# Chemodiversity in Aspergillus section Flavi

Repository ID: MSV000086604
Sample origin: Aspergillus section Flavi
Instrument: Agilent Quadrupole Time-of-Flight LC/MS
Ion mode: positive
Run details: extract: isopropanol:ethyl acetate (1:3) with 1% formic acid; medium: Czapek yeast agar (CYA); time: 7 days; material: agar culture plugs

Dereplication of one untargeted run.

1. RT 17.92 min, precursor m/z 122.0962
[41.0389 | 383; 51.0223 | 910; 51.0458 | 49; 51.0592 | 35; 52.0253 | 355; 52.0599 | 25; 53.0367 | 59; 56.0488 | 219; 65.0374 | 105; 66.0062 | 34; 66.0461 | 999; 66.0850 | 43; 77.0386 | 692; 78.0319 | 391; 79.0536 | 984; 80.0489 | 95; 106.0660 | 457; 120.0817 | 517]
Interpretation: Fragment formulas: 79.0536 C6H7+, 51.0223 C4H3+. Likely formula C8H11N ([M+H]+, ion C8H12N+).
Ranked candidates for C8H11N [M+H]+: 2,4,6-Trimethylpyridine, Cc1cc(C)nc(C)c1 (28%); 2,3,6-trimethylpyridine, Cc1ccc(C)c(C)n1 (6%); 2,3,5-Trimethylpyridine, Cc1cnc(C)c(C)c1 (4%); other (62%)

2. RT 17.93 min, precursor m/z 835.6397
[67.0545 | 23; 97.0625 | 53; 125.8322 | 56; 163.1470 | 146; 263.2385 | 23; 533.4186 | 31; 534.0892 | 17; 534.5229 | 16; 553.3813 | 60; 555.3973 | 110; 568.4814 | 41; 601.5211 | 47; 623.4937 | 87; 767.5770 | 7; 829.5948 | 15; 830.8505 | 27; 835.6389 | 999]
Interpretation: No annotation.

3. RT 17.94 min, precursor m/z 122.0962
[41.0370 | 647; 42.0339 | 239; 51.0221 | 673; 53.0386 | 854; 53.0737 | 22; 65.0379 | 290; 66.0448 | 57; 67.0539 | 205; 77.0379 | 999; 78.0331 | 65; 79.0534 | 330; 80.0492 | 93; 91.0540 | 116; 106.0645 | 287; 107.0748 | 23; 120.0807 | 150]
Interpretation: Main product ions: 79.0534 C6H7+, 77.0379 C6H5+, 53.0386 C4H5+, 51.0221 C4H3+. Ion formula C8H12N+; adduct and structure open.

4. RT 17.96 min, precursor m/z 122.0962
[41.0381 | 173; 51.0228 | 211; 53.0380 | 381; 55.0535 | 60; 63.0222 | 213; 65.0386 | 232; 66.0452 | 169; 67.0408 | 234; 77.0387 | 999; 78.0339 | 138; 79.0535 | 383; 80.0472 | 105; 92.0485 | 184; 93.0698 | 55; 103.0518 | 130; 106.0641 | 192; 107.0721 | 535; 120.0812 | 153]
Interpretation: Likely formula C8H11N ([M+H]+, ion C8H12N+).
Ranked candidates for C8H11N [M+H]+: 2,4,6-Trimethylpyridine, Cc1cc(C)nc(C)c1 (16%); 2,3,5-Trimethylpyridine, Cc1cnc(C)c(C)c1 (9%); 2,3,6-trimethylpyridine, Cc1ccc(C)c(C)n1 (9%); 2,4,5-trimethylpyridine, Cc1cc(C)c(C)cn1 (3%); other (63%)

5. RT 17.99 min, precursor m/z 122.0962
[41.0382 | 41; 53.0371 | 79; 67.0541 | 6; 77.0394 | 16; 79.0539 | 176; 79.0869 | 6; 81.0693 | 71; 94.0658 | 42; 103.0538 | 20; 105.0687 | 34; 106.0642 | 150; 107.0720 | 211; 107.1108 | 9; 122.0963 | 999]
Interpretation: Ion formula C8H12N+; adduct and structure open.

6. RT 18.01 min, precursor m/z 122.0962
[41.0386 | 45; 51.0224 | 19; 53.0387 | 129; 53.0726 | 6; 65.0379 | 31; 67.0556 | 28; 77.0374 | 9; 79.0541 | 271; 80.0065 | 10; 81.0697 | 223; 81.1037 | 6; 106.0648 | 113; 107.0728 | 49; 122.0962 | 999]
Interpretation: Ion formula C8H12N+; adduct and structure open. Class: Pyridines and derivatives.

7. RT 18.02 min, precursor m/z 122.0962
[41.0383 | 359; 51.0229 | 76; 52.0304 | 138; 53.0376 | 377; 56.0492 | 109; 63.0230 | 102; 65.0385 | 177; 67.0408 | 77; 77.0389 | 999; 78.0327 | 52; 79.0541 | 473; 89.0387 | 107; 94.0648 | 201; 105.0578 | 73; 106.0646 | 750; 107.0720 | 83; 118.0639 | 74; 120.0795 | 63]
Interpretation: Fragments: 106.0646 C7H8N+, 94.0648 C6H8N+, 79.0541 C6H7+, 77.0389 C6H5+, 53.0376 C4H5+, 41.0383 C3H5+. Likely formula C8H11N ([M+H]+, ion C8H12N+).
Ranked candidates for C8H11N [M+H]+: 2,4,6-Trimethylpyridine, Cc1cc(C)nc(C)c1 (28%); 2,3,6-trimethylpyridine, Cc1ccc(C)c(C)n1 (6%); 2,3,5-Trimethylpyridine, Cc1cnc(C)c(C)c1 (4%); other (62%)

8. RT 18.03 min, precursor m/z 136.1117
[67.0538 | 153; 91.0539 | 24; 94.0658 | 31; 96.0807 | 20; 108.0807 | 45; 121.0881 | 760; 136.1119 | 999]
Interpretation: Peaks explained: 108.0807 C7H10N+, 94.0658 C6H8N+, 67.0538 C5H7+. Ion formula C9H14N+; adduct and structure open.

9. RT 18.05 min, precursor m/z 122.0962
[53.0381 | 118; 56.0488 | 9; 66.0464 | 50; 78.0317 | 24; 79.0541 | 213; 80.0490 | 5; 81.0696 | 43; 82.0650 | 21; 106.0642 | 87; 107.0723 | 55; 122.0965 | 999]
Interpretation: Ion formula C8H12N+; adduct and structure open.

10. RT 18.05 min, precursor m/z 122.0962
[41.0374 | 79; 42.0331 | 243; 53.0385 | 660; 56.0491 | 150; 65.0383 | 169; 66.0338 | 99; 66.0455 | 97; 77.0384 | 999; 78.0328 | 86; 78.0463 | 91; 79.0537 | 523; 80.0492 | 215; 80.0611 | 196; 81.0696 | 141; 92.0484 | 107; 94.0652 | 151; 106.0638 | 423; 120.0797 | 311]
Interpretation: Fragments: 79.0537 C6H7+, 77.0384 C6H5+, 53.0385 C4H5+, 42.0331 C2H4N+. Ion formula C8H12N+; adduct and structure open.

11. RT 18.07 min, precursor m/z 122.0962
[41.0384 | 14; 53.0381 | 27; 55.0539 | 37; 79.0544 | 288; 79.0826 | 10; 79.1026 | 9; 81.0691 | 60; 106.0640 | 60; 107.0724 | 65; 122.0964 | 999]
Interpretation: Peaks explained: 106.0640 C7H8N+, 81.0691 C6H9+, 79.0544 C6H7+, 55.0539 C4H7+, 53.0381 C4H5+, 41.0384 C3H5+. Likely formula C8H11N ([M+H]+, ion C8H12N+).
Ranked candidates for C8H11N [M+H]+: 2,4,6-Trimethylpyridine, Cc1cc(C)nc(C)c1 (48%); 2,3,6-trimethylpyridine, Cc1ccc(C)c(C)n1 (6%); other (46%)

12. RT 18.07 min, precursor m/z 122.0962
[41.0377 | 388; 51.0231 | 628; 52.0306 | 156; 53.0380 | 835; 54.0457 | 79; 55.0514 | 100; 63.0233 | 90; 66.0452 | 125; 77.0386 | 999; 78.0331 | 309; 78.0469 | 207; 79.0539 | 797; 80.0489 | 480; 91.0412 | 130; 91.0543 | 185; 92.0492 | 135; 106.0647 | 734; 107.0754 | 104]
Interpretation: Ion formula C8H12N+; adduct and structure open. Class: Pyridines and derivatives.

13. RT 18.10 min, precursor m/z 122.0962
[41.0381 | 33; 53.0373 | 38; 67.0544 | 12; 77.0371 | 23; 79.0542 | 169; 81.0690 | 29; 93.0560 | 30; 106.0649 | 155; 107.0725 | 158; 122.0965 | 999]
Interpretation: Likely formula C8H11N ([M+H]+, ion C8H12N+). Class: Pyridines and derivatives.
Ranked candidates for C8H11N [M+H]+: 2,4,6-Trimethylpyridine, Cc1cc(C)nc(C)c1 (48%); 2,3,6-trimethylpyridine, Cc1ccc(C)c(C)n1 (6%); other (46%)

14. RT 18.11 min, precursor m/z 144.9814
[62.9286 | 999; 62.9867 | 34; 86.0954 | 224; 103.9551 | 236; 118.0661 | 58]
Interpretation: No annotation.

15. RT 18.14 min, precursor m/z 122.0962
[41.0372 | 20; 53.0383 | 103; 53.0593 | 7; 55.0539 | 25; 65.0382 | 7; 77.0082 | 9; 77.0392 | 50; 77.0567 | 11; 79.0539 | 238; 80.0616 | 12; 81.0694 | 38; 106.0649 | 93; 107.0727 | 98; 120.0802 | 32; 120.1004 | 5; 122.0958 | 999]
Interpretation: Likely formula C8H11N ([M+H]+, ion C8H12N+).
Ranked candidates for C8H11N [M+H]+: 2,4,6-Trimethylpyridine, Cc1cc(C)nc(C)c1 (48%); 2,3,6-trimethylpyridine, Cc1ccc(C)c(C)n1 (6%); other (46%)

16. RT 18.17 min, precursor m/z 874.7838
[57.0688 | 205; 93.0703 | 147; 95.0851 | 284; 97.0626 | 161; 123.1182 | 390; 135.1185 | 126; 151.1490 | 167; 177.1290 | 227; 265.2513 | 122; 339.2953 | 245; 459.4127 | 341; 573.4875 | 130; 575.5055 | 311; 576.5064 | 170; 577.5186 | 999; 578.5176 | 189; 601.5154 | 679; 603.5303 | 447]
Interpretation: Peaks explained: 601.5154 C39H69O4+, 577.5186 C37H69O4+, 573.4875 C37H65O4+, 95.0851 C7H11+, 93.0703 C7H9+, 57.0688 C4H9+. [M+NH4]+ of TG 52:3, C55H100O6 (rule-based lipid annotation).

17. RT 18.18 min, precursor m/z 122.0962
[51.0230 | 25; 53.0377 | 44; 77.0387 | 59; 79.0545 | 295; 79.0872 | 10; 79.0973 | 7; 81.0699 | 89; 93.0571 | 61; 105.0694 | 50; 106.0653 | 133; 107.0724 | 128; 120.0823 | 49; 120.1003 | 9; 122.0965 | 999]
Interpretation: Ion formula C8H12N+; adduct and structure open.

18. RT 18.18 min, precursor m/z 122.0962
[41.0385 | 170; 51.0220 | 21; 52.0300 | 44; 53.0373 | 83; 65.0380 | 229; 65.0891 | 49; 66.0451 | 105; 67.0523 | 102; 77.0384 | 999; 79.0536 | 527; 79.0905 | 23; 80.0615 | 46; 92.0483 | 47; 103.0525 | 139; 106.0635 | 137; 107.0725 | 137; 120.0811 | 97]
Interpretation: Main product ions: 79.0536 C6H7+, 77.0384 C6H5+. Likely formula C8H11N ([M+H]+, ion C8H12N+). Class: Pyridines and derivatives.
Ranked candidates for C8H11N [M+H]+: 2,4,6-Trimethylpyridine, Cc1cc(C)nc(C)c1 (28%); 2,3,6-trimethylpyridine, Cc1ccc(C)c(C)n1 (6%); 2,3,5-Trimethylpyridine, Cc1cnc(C)c(C)c1 (4%); other (62%)

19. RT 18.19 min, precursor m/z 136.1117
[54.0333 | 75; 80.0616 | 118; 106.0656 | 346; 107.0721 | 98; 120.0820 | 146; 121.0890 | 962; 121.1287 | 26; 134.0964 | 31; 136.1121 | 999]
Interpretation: Assigned ions: 106.0656 C7H8N+, 54.0333 C3H4N+. Ion formula C9H14N+; adduct and structure open.

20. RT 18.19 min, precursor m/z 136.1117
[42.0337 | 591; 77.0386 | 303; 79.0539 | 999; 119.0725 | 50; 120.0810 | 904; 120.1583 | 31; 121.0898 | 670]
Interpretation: Ion formula C9H14N+; adduct and structure open.

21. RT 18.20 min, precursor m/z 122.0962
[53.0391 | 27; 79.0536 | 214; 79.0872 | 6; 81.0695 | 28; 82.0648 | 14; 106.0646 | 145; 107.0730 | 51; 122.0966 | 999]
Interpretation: Likely formula C8H11N ([M+H]+, ion C8H12N+).
Ranked candidates for C8H11N [M+H]+: 2,4,6-Trimethylpyridine, Cc1cc(C)nc(C)c1 (48%); 2,3,6-trimethylpyridine, Cc1ccc(C)c(C)n1 (6%); other (46%)

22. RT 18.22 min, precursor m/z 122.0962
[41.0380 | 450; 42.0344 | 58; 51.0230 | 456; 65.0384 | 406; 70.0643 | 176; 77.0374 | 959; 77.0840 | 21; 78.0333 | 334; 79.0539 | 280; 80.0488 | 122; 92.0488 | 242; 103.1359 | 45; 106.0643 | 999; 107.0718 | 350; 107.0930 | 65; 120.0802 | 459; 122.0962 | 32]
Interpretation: Fragment formulas: 106.0643 C7H8N+, 65.0384 C5H5+, 51.0230 C4H3+, 41.0380 C3H5+. Likely formula C8H11N ([M+H]+, ion C8H12N+).
Ranked candidates for C8H11N [M+H]+: 2,4,6-Trimethylpyridine, Cc1cc(C)nc(C)c1 (28%); 2,3,6-trimethylpyridine, Cc1ccc(C)c(C)n1 (6%); 2,3,5-Trimethylpyridine, Cc1cnc(C)c(C)c1 (4%); other (62%)

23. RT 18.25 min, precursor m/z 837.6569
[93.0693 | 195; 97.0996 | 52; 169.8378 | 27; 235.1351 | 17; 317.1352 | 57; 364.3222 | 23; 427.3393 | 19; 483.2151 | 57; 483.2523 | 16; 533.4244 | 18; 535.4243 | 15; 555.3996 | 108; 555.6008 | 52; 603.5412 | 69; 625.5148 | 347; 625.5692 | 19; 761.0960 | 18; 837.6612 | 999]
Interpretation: No confident match or formula.

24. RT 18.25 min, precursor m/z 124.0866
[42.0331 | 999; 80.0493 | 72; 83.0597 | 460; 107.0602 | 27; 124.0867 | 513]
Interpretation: Ion formula C6H10N3+; adduct and structure open.

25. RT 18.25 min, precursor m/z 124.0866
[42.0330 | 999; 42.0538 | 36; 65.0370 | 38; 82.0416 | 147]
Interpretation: Likely formula C6H9N3 ([M+H]+, ion C6H10N3+).
Ranked candidates for C6H9N3 [M+H]+: 2-amino-4,6-dimethylpyrimidine, Cc1cc(C)nc(N)n1 (31%); other (69%)

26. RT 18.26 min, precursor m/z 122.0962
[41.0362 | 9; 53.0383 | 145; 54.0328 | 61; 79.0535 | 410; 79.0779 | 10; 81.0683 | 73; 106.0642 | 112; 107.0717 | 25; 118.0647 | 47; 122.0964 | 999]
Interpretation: Fragment formulas: 106.0642 C7H8N+, 79.0535 C6H7+, 54.0328 C3H4N+, 53.0383 C4H5+. Likely formula C8H11N ([M+H]+, ion C8H12N+).
Ranked candidates for C8H11N [M+H]+: 2,4,6-Trimethylpyridine, Cc1cc(C)nc(C)c1 (48%); 2,3,6-trimethylpyridine, Cc1ccc(C)c(C)n1 (6%); other (46%)

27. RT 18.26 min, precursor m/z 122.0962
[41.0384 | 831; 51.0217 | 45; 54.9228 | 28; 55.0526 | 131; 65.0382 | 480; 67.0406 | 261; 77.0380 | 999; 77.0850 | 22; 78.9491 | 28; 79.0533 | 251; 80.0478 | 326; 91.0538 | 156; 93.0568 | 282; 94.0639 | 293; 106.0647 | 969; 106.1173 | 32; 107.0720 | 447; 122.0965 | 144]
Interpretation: Likely formula C8H11N ([M+H]+, ion C8H12N+).
Ranked candidates for C8H11N [M+H]+: 2,4,6-Trimethylpyridine, Cc1cc(C)nc(C)c1 (28%); 2,3,6-trimethylpyridine, Cc1ccc(C)c(C)n1 (6%); 2,3,5-Trimethylpyridine, Cc1cnc(C)c(C)c1 (4%); other (62%)

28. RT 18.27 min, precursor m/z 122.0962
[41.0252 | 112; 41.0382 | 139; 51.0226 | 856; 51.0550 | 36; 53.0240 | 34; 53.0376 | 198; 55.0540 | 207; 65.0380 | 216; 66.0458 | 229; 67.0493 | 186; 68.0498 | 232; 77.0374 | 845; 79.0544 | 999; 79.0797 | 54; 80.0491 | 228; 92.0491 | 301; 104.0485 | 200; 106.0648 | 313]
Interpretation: Peaks explained: 106.0648 C7H8N+, 92.0491 C6H6N+, 79.0544 C6H7+, 51.0226 C4H3+. Likely formula C8H11N ([M+H]+, ion C8H12N+).
Ranked candidates for C8H11N [M+H]+: 2,4,6-Trimethylpyridine, Cc1cc(C)nc(C)c1 (28%); 2,3,6-trimethylpyridine, Cc1ccc(C)c(C)n1 (6%); 2,3,5-Trimethylpyridine, Cc1cnc(C)c(C)c1 (4%); other (62%)

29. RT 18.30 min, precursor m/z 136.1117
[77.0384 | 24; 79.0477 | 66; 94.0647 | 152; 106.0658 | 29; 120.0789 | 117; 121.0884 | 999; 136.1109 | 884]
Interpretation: Ion formula C9H14N+; adduct and structure open.
